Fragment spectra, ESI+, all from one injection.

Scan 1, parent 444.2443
87.0442 [19.8] [C4H7O2+]
89.0598 [24.1] [C4H9O2+]
103.0390 [100.0] [C4H7O3+]
103.0754 [4.8] [C5H11O2+]
113.0598 [7.1] [C6H9O2+]
131.0703 [7.8] [C6H11O3+]
133.0860 [19.1] [C6H13O3+]
147.0653 [9.4] [C6H11O4+]
175.0968 [3.4]
177.1122 [6.5] [C8H17O4+]
191.0914 [3.5]
207.1228 [3.6]
235.1170 [5.7] [C10H19O6+]
285.1126 [3.5]
299.1282 [4.2]
303.1233 [3.2]
317.1389 [5.2]
327.1232 [4.0]
331.1182 [3.1]
345.1339 [7.7]
349.1287 [3.6]
351.2016 [10.7] [C16H31O8+ loss of C2H7NO3]
363.1448 [9.1]
373.1285 [5.5]
381.1558 [4.8]
391.1395 [11.5]
409.1504 [11.8]
427.1657 [3.6]
Assignment: C18H38NO11+; most likely C18H34O11 as [M+NH4]+. No structure assigned. (p = 0.94). tR 4.4 min.
Chance of each structure for C18H34O11 [M+NH4]+: COC(=O)CCOCCOCCOCCOCCOCCOCCOCC(=O)O, p=0.07; CC(=O)OCCOCCOCCOCCOCCOCCOCCOCC(=O)O, p=0.03; not listed, p=0.90

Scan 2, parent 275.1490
79.0544 [9.4] [C6H7+]
83.0493 [5.0] [C5H7O+]
85.0285 [15.9] [C4H5O2+]
91.0542 [13.3] [C7H7+]
95.0492 [6.3] [C6H7O+]
97.0648 [6.5] [C6H9O+]
105.0699 [8.8] [C8H9+]
107.0492 [11.6] [C7H7O+]
111.0441 [8.2] [C6H7O2+]
113.0597 [6.0] [C6H9O2+]
117.0698 [12.0] [C9H9+]
119.0856 [29.2] [C9H11+]
125.0598 [9.4] [C7H9O2+]
129.0698 [5.8] [C10H9+]
133.1012 [26.9] [C10H13+]
143.0704 [15.4] [C7H11O3+]
143.0856 [15.2] [C11H11+]
147.0804 [37.1] [C10H11O+]
161.0961 [88.4] [C11H13O+]
171.0804 [12.5] [C12H11O+]
179.1067 [20.2] [C11H15O2+ loss of C2H8O4]
189.0910 [100.0] [C12H13O2+ loss of CH10O4]
193.1222 [9.1] [C12H17O2+ loss of CH6O4]
207.1017 [58.8] [C12H15O3+ loss of CH8O3]
212.1364 [8.8]
221.1173 [12.5] [C13H17O3+ loss of 3 H2O]
225.1123 [21.1] [C12H17O4+ loss of CH6O2]
239.1279 [25.2] [C13H19O4+ loss of 2 H2O]
Assignment: C13H23O6+; most likely C13H22O6 as [M+H]+. No structure assigned. (p = 0.95). tR 4.6 min.

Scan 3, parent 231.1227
79.0544 [5.7] [C6H7+]
91.0542 [6.4] [C7H7+]
93.0699 [30.1] [C7H9+]
101.0597 [5.3] [C5H9O2+]
107.0855 [12.4] [C8H11+]
109.1012 [7.4] [C8H13+]
111.0804 [8.4] [C7H11O+]
112.1121 [4.1]
113.1154 [5.0]
117.0698 [9.1] [C9H9+]
119.0855 [8.3] [C9H11+]
125.0961 [3.8]
129.0546 [5.3] [C6H9O3+]
130.1226 [4.5]
131.1262 [5.8]
135.0804 [98.1] [C9H11O+ loss of C2H8O4]
139.0753 [32.5] [C8H11O2+ loss of C3H8O3]
153.0910 [65.6] [C9H13O2+ loss of C2H6O3]
163.0753 [12.3] [C10H11O2+ loss of CH8O3]
167.1067 [10.7] [C10H15O2+ loss of CH2O2 + H2O]
174.1124 [11.0]
175.1159 [20.6]
181.0858 [100.0] [C10H13O3+ loss of CH6O2]
199.0964 [48.7] [C10H15O4+ loss of CH4O]
213.1118 [4.0]
Assignment: C11H19O5+; most likely C11H18O5 as [M+H]+. No structure assigned. (p = 0.97). tR 4.8 min.

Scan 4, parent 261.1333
79.0544 [11.4] [C6H7+]
85.0285 [33.0] [C4H5O2+]
91.0542 [7.2] [C7H7+]
93.0699 [17.7] [C7H9+]
95.0491 [13.0] [C6H7O+]
95.0855 [5.2] [C7H11+]
101.0597 [20.5] [C5H9O2+]
105.0699 [24.3] [C8H9+]
107.0491 [13.6] [C7H7O+]
109.0648 [14.8] [C7H9O+]
113.0597 [16.8] [C6H9O2+]
115.0390 [20.4] [C5H7O3+]
123.0804 [29.4] [C8H11O+]
129.0546 [9.6] [C6H9O3+]
133.0648 [20.6] [C9H9O+]
135.0804 [18.9] [C9H11O+]
137.0597 [32.6] [C8H9O2+]
151.0754 [100.0] [C9H11O2+]
161.0597 [8.2] [C10H9O2+]
165.0910 [11.5] [C10H13O2+ loss of C2H8O4]
169.0859 [78.6] [C9H13O3+ loss of C3H8O3]
179.0702 [77.7] [C10H11O3+ loss of C2H10O3]
183.1016 [20.0] [C10H15O3+ loss of C2H6O3]
193.0860 [8.6] [C11H13O3+ loss of CH8O3]
197.0808 [82.4] [C10H13O4+ loss of C2H8O2]
211.0965 [40.5] [C11H15O4+ loss of CH6O2]
215.0913 [30.2] [C10H15O5+ loss of C2H6O]
229.1071 [24.1] [C11H17O5+ loss of CH4O]
Assignment: C12H21O6+; most likely C12H20O6 as [M+H]+. No structure assigned. (p = 0.86). tR 4.9 min.

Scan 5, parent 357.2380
81.0700 [1.4] [C6H9+]
89.0598 [4.2]
93.0700 [1.0] [C7H9+]
95.0855 [1.1] [C7H11+]
105.0700 [1.0] [C8H9+]
107.0855 [1.1] [C8H11+]
109.0649 [1.3] [C7H9O+]
117.0547 [1.0] [C5H9O3+]
119.0855 [1.1] [C9H11+]
123.0805 [0.9] [C8H11O+]
133.0859 [2.7]
133.1009 [0.9] [C10H13+]
136.0756 [1.2] [C8H10NO+]
177.1123 [1.0]
200.1158 [1.2]
233.1173 [0.9]
250.1803 [5.0] [C15H24NO2+]
268.1908 [3.9] [C15H26NO3+ loss of C3H7NO2]
275.1283 [0.9]
278.1751 [18.4] [C16H24NO3+ loss of C2H9NO2]
296.1857 [16.0] [C16H26NO4+ loss of C2H7NO]
309.2172 [0.9] [C17H29N2O3+ loss of CH4O2]
321.2173 [1.0] [C18H29N2O3+ loss of 2 H2O]
322.1355 [1.5]
329.2436 [2.6] [C17H33N2O4+ loss of CO]
339.2281 [11.8] [C18H31N2O4+ loss of H2O]
340.1451 [1.2]
357.2386 [100.0] [precursor]
Assignment: Composition C18H33N2O5+; not identified further. (p = 1.00). tR 5.0 min.

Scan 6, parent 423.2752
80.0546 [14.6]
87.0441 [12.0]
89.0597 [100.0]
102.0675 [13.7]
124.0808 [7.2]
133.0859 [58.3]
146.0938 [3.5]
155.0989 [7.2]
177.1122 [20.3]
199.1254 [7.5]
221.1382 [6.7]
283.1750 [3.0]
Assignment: Unassigned. tR 5.2 min.

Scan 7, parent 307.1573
79.0544 [12.2] [C6H7+]
81.0700 [16.8] [C6H9+]
83.0856 [9.5] [C6H11+]
87.0263 [12.4] [C4H7S+]
93.0699 [21.4] [C7H9+]
95.0855 [20.9] [C7H11+]
97.0107 [22.9] [C5H5S+]
99.0804 [15.9] [C6H11O+]
109.1012 [12.6] [C8H13+]
115.0212 [20.9] [C5H7OS+]
121.0648 [11.5] [C8H9O+]
127.0576 [12.3] [C7H11S+]
131.0161 [37.8] [C5H7O2S+]
137.0420 [10.6] [C8H9S+]
141.0368 [9.6] [C7H9OS+]
143.0161 [18.2] [C6H7O2S+]
145.0681 [16.9] [C7H13OS+]
153.0368 [54.0] [C8H9OS+]
159.1169 [9.6] [C12H15+]
161.0267 [9.6] [C6H9O3S+]
165.0369 [15.6] [C9H9OS+]
179.0525 [16.1]
193.1045 [15.5] [C12H17S+]
235.1150 [29.9] [C14H19OS+ loss of H8O4]
253.1256 [24.0] [C14H21O2S+ loss of 3 H2O]
271.1362 [50.0] [C14H23O3S+ loss of 2 H2O]
289.1468 [60.0] [C14H25O4S+ loss of H2O]
307.1573 [100.0] [precursor]
Assignment: Formula C14H26O5S ([M+H]+), rings plus double bonds: 2. No structure assigned. tR 5.2 min.

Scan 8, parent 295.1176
93.0699 [18.8] [C7H9+]
95.0856 [19.0] [C7H11+]
107.0856 [51.2] [C8H11+]
109.1012 [32.4] [C8H13+]
137.0961 [19.6] [C9H13O+]
141.0183 [21.4] [C6H5O4+]
143.0857 [23.3] [C11H11+]
145.1012 [42.1] [C11H13+]
149.0234 [23.3] [C8H5O3+]
149.0963 [45.2] [C10H13O+]
161.0962 [21.0] [C11H13O+]
165.0911 [22.9] [C10H13O2+]
171.0805 [24.6] [C12H11O+]
189.0910 [43.0] [C12H13O2+]
191.0703 [38.6] [C11H11O3+]
193.0496 [43.6] [C10H9O4+]
199.0754 [26.9] [C13H11O2+ loss of C2H8O4]
203.1066 [20.5] [C13H15O2+ loss of C2H4O4]
217.0861 [100.0] [C13H13O3+ loss of C2H6O3]
219.0654 [33.4] [C12H11O4+ loss of C3H8O2]
231.1018 [25.9] [C14H15O3+ loss of CH2O2 + H2O]
231.1375 [18.4]
235.0965 [23.8] [C13H15O4+ loss of C2H4O2]
249.1122 [29.4] [C14H17O4+ loss of CH2O2]
277.1076 [27.8] [C15H17O5+ loss of H2O]
277.1441 [21.5]
277.1903 [17.9]
295.1168 [19.9] [precursor]
Assignment: C15H19O6+; most likely C15H18O6 as [M+H]+. No structure assigned. (p = 0.81). tR 5.3 min.

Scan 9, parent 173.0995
79.0545 [11.5] [C6H7+ loss of C3H10OS]
81.0701 [28.6] [C6H9+ loss of C3H8OS]
83.0857 [4.8] [C6H11+ loss of C3H6OS]
85.0650 [1.9] [C5H9O+ loss of C4H8S]
91.0542 [1.6]
93.0698 [1.5]
95.0491 [1.9] [C6H7O+ loss of C3H10S]
95.0856 [21.4] [C7H11+ loss of C2H6OS]
97.0648 [2.0] [C6H9O+ loss of C3H8S]
97.1011 [2.1] [C7H13+ loss of C2H4OS]
99.0804 [2.8] [C6H11O+ loss of C3H6S]
105.0699 [1.7]
107.0856 [29.4] [C8H11+ loss of CH6OS]
109.0649 [1.5]
109.1012 [20.9] [C8H13+ loss of CH4OS]
113.0596 [2.5]
113.0960 [3.2] [C7H13O+ loss of C2H4S]
123.0804 [8.6] [C8H11O+ loss of CH6S]
125.0961 [42.3] [C8H13O+ loss of CH4S]
127.0753 [1.5]
127.1117 [2.0] [C8H15O+ loss of CH2S]
131.0879 [5.4]
137.0960 [1.4]
141.0911 [3.2]
145.0649 [1.5]
145.1012 [3.7]
155.1069 [2.7]
173.0995 [100.0] [precursor]
Assignment: Composition C9H17OS+; not identified further. (p = 1.00). tR 5.4 min.

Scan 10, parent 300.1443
149.0234 [100.0] [C8H5O3+]
201.0910 [4.1] [C13H13O2+ loss of CH9NO4]
207.0653 [16.2] [C11H11O4+ loss of C3H11NO2]
219.1018 [16.3] [C13H15O3+ loss of CH7NO3]
247.0968 [12.0] [C14H15O4+ loss of 2 H2O + NH3]
265.1072 [49.0] [C14H17O5+ loss of H2O + NH3]
265.1422 [3.9]
283.1182 [8.4] [C14H19O6+ loss of NH3]
Assignment: C14H22NO6+; most likely C14H18O6 as [M+NH4]+. No structure assigned. Class: Benzene and substituted derivatives. (p = 0.96). tR 5.4 min.
Chance of each structure for C14H18O6 [M+NH4]+: bis(2-hydroxypropyl) benzene-1,2-dicarboxylate, CC(O)COC(=O)c1ccccc1C(=O)OCC(C)O, p=0.20; bis(2-hydroxypropyl) benzene-1,3-dicarboxylate, CC(O)COC(=O)c1cccc(C(=O)OCC(C)O)c1, p=0.03; not listed, p=0.77

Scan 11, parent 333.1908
79.0544 [9.9] [C6H7+]
81.0700 [11.0] [C6H9+]
93.0699 [15.3] [C7H9+]
97.0649 [14.2] [C6H9O+]
101.0597 [14.0] [C5H9O2+]
109.0649 [8.1] [C7H9O+]
111.0441 [16.7] [C6H7O2+]
111.0805 [13.4] [C7H11O+]
121.0649 [12.1] [C8H9O+]
123.0805 [8.2] [C8H11O+]
125.0598 [18.0] [C7H9O2+]
129.0546 [23.1] [C6H9O3+]
139.0753 [12.4] [C8H11O2+]
143.0704 [20.5] [C7H11O3+]
145.1012 [10.8] [C11H13+]
149.0599 [13.7] [C9H9O2+]
159.1169 [12.2] [C12H15+]
167.0705 [12.6] [C9H11O3+]
169.1011 [21.8] [C13H13+]
173.0960 [8.0] [C12H13O+]
187.1118 [41.5] [C13H15O+]
189.0909 [8.1]
191.1067 [16.4]
205.1224 [40.2] [C13H17O2+]
215.1069 [20.9] [C14H15O2+]
233.1173 [100.0] [C14H17O3+]
251.1278 [88.8] [C14H19O4+ loss of C2H10O3]
265.1436 [29.7] [C15H21O4+ loss of CH8O3]
Assignment: C16H29O7+; most likely C16H28O7 as [M+H]+. No structure assigned. (p = 0.98). tR 5.5 min.

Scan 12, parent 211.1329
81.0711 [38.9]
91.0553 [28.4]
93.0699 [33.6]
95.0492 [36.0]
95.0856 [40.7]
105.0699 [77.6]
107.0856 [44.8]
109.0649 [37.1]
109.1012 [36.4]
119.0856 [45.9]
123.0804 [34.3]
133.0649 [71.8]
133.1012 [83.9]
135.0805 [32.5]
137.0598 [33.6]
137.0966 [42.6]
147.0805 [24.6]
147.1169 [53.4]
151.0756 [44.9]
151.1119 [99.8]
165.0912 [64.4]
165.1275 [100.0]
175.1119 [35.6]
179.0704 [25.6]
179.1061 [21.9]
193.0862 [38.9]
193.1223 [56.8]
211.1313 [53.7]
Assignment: Unassigned. tR 5.5 min.

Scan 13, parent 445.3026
86.0966 [100.0] [C5H12N+]
101.0710 [9.0] [C4H9N2O+]
128.1070 [4.6] [C7H14NO+]
129.1023 [3.8]
132.1019 [3.9]
173.1286 [83.1] [C8H17N2O2+]
199.1805 [4.4] [C11H23N2O+]
201.1234 [41.5] [C9H17N2O3+]
245.1862 [60.1] [C12H25N2O3+]
314.2076 [6.4] [C15H28N3O4+]
Assignment: C21H41N4O6+; most likely C21H40N4O6 as [M+H]+. No structure assigned. (p = 0.99). tR 5.6 min.

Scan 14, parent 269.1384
111.0440 [4.4] [C6H7O2+]
121.1011 [3.0]
139.1117 [6.0]
167.0703 [12.6]
167.1067 [20.9] [C10H15O2+]
195.0652 [4.3]
223.1329 [100.0] [C13H19O3+ loss of CH2O2]
251.1278 [51.1] [C14H19O4+ loss of H2O]
269.1375 [5.5] [precursor]
Assignment: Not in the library, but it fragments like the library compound (CC(C(=O)O)=C1CCC2(C)CCC(O)C(C)C2C1=O) offset by +1.9793 = +O -CH2. Formula C14H20O5, [M+H]+. The link is tentative. tR 5.8 min.

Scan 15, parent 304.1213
93.0700 [10.5] [C7H9+]
99.0440 [12.1] [C5H7O2+]
107.0855 [11.6] [C8H11+]
109.0649 [13.7] [C7H9O+]
145.1013 [20.2] [C11H13+]
147.0264 [10.9] [C9H7S+]
163.1120 [9.7] [C11H15O+]
173.0962 [14.8] [C12H13O+]
175.0578 [18.9] [C11H11S+]
175.1119 [52.0] [C12H15O+]
191.1067 [31.0] [C12H15O2+]
205.1224 [15.0] [C13H17O2+ loss of H5NO3S]
209.0631 [11.7] [C11H13O2S+ loss of C2H9NO3]
209.1173 [14.2] [C12H17O3+ loss of CH5NO2S]
219.1023 [12.5] [C13H15O3+ loss of H7NO2S]
223.1333 [22.5] [C13H19O3+ loss of H3NO2S]
237.0580 [47.6] [C12H13O3S+ loss of CH9NO2]
237.1119 [18.8] [C13H17O4+ loss of H5NOS]
241.1433 [15.6] [C13H21O4+ loss of HNOS]
251.0736 [12.0] [C13H15O3S+ loss of 2 H2O + NH3]
251.1278 [28.7]
251.1636 [15.3]
255.0685 [43.8] [C12H15O4S+ loss of CH7NO]
255.1229 [25.2] [C13H19O5+ loss of H3NS]
269.1382 [32.5]
273.0793 [100.0] [C12H17O5S+ loss of CH5N]
286.2383 [37.6]
287.0942 [14.3] [C13H19O5S+ loss of NH3]
Assignment: C13H22NO5S+; most likely C13H18O5S as [M+NH4]+. No structure assigned. (p = 0.96). tR 5.8 min.

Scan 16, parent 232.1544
83.0856 [3.7] [C6H11+]
90.0550 [100.0] [C3H8NO2+]
97.1012 [20.1] [C7H13+]
125.0961 [13.6] [C8H13O+]
154.1227 [6.0]
182.1176 [3.0]
214.1438 [13.3] [C11H20NO3+ loss of H2O]
Assignment: Level 3: related to the [M+H]+ ion of 3-hydroxy-C8-homoserine lactone, CCCCCC(O)CC(=O)NC1CCOC1=O, with -C (-12.0000 Da). Formula C11H21NO4, [M+H]+. The scaffold is a hypothesis. tR 5.8 min.

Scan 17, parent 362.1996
81.0701 [11.1] [C6H9+]
83.0857 [16.8] [C6H11+]
89.0597 [14.3]
95.0855 [11.4] [C7H11+]
97.1012 [23.0] [C7H13+]
109.1012 [14.7] [C8H13+]
111.1169 [21.0] [C8H15+]
116.0621 [16.0] [C9H8+•]
125.1326 [8.1] [C9H17+]
130.0778 [17.8] [C10H10+•]
131.0856 [8.5] [C10H11+]
133.0859 [9.4]
144.0934 [21.0] [C11H12+•]
145.1012 [8.1] [C11H13+]
157.1011 [8.2] [C12H13+]
158.1091 [12.7] [C12H14+•]
171.0111 [51.3] [C7H7O3S+]
185.0267 [57.7] [C8H9O3S+]
197.0267 [100.0] [C9H9O3S+]
199.0423 [37.4] [C9H11O3S+]
211.0423 [37.0]
213.0580 [18.2]
225.0581 [39.2]
228.1874 [13.2]
239.0735 [44.0]
253.0886 [19.0]
309.1163 [16.1]
309.1522 [16.1] [C17H25O3S+ loss of 2 H2O + NH3]
Assignment: Composition C17H32NO5S+; not identified further. This ion alone may not settle the call. (p = 0.94). tR 5.9 min.

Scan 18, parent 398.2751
87.0442 [100.0] [C4H7O2+]
89.0598 [6.2] [C4H9O2+]
131.0703 [6.7] [C6H11O3+]
157.0863 [4.6] [C8H13O3+]
175.0967 [40.4] [C8H15O4+]
187.1331 [5.8] [C10H19O3+]
229.1227 [3.8]
239.1455 [4.6]
243.1382 [5.4]
255.1371 [4.0]
257.1179 [4.1]
263.1487 [13.6]
271.1335 [5.5]
285.1491 [4.3]
289.1442 [5.7]
299.1285 [6.1]
299.1649 [7.2]
303.1235 [4.4]
317.1391 [11.5]
317.1756 [8.9]
327.1601 [5.2]
335.1498 [12.0]
345.1335 [9.2]
345.1709 [10.8]
363.1444 [22.5]
363.1821 [11.6]
381.1554 [13.3]
381.1934 [4.2]
Assignment: C18H40NO8+; most likely C18H36O8 as [M+NH4]+. No structure assigned. (p = 0.97). tR 5.9 min.

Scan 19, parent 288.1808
85.0285 [100.0] [C4H5O2+]
165.0910 [3.3]
207.1380 [4.7] [C13H19O2+ loss of CH7NO3]
229.1435 [21.7] [C12H21O4+ loss of C2H5NO]
235.1328 [4.7] [C14H19O3+ loss of 2 H2O + NH3]
253.1435 [6.9] [C14H21O4+ loss of H2O + NH3]
Assignment: [M+H]+ of CAR 7:1;O, C14H25NO5 (rule-based lipid annotation). tR 5.9 min.

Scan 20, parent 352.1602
87.0442 [36.1] [C4H7O2+]
105.0547 [6.3] [C4H9O3+]
111.0077 [5.6] [C5H3O3+]
129.0182 [100.0] [C5H5O4+]
139.0026 [25.1]
147.0288 [24.5] [C5H7O5+]
157.0133 [52.2] [C6H5O5+]
175.0238 [4.6] [C6H7O6+]
185.0809 [41.0] [C9H13O4+]
203.0913 [14.1] [C9H15O5+]
213.0757 [8.7]
231.0862 [11.2] [C10H15O6+]
249.0969 [8.4] [C10H17O7+]
317.1382 [5.1]
335.1487 [6.4]
Assignment: C14H26NO9+; most likely C14H22O9 as [M+NH4]+. No structure assigned. (p = 0.99). tR 5.9 min.

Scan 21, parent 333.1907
79.0544 [7.3] [C6H7+]
81.0700 [5.9] [C6H9+]
93.0699 [4.5] [C7H9+]
97.0648 [7.8] [C6H9O+]
101.0597 [8.5] [C5H9O2+]
111.0440 [18.2] [C6H7O2+]
111.0804 [8.2] [C7H11O+]
115.0753 [9.4] [C6H11O2+]
121.0648 [4.7] [C8H9O+]
125.0597 [13.1] [C7H9O2+]
129.0546 [20.4] [C6H9O3+]
137.0597 [4.7] [C8H9O2+]
143.0703 [19.9] [C7H11O3+]
145.1012 [5.4] [C11H13+]
149.0598 [8.6] [C9H9O2+]
159.1168 [6.3] [C12H15+]
161.0808 [11.4] [C7H13O4+]
169.1010 [11.2] [C13H13+]
175.0967 [6.1] [C8H15O4+]
187.1117 [23.3] [C13H15O+]
189.0909 [6.0]
191.1066 [5.2]
205.1223 [22.9] [C13H17O2+]
215.1068 [13.8] [C14H15O2+]
233.1172 [100.0] [C14H17O3+]
251.1277 [32.9] [C14H19O4+ loss of C2H10O3]
265.1434 [38.6] [C15H21O4+ loss of CH8O3]
269.1377 [7.3] [C14H21O5+ loss of C2H8O2]
Assignment: C16H29O7+; most likely C16H28O7 as [M+H]+. No structure assigned. (p = 0.99). tR 6.1 min.

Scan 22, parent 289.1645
79.0544 [11.1] [C6H7+]
85.0285 [16.7] [C4H5O2+]
91.0542 [15.6] [C7H7+]
93.0699 [11.4] [C7H9+]
95.0856 [12.8] [C7H11+]
105.0699 [12.8] [C8H9+]
107.0491 [11.5] [C7H7O+]
107.0855 [15.8] [C8H11+]
109.0648 [12.1] [C7H9O+]
111.0440 [11.9] [C6H7O2+]
117.0699 [13.0] [C9H9+]
119.0855 [32.0] [C9H11+]
121.1011 [13.0]
133.1012 [27.4] [C10H13+]
143.0703 [12.7] [C7H11O3+]
143.0855 [18.2] [C11H11+]
147.0804 [38.7] [C10H11O+]
161.0961 [87.5] [C11H13O+]
171.0806 [13.9] [C12H11O+]
179.1066 [25.3] [C11H15O2+]
189.0910 [100.0] [C12H13O2+]
193.1223 [11.8] [C12H17O2+ loss of C2H8O4]
207.1016 [47.5] [C12H15O3+ loss of C2H10O3]
221.1174 [16.2] [C13H17O3+ loss of CH8O3]
225.1116 [20.7] [C12H17O4+ loss of C2H8O2]
235.1328 [13.7] [C14H19O3+ loss of 3 H2O]
235.1694 [13.5]
239.1278 [18.7] [C13H19O4+ loss of CH6O2]
Assignment: C14H25O6+; most likely C14H24O6 as [M+H]+. No structure assigned. (p = 0.95). tR 6.1 min.

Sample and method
Source given for the study: environmental samples
Mass spectrometer: Q Exactive
Study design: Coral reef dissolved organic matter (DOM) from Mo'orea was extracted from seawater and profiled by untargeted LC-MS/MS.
Method: Q Exactive LC-MS/MS, PPL extract
Material: seawater DOM (PPL extract)
Setting: coral reef, Mo'orea
Data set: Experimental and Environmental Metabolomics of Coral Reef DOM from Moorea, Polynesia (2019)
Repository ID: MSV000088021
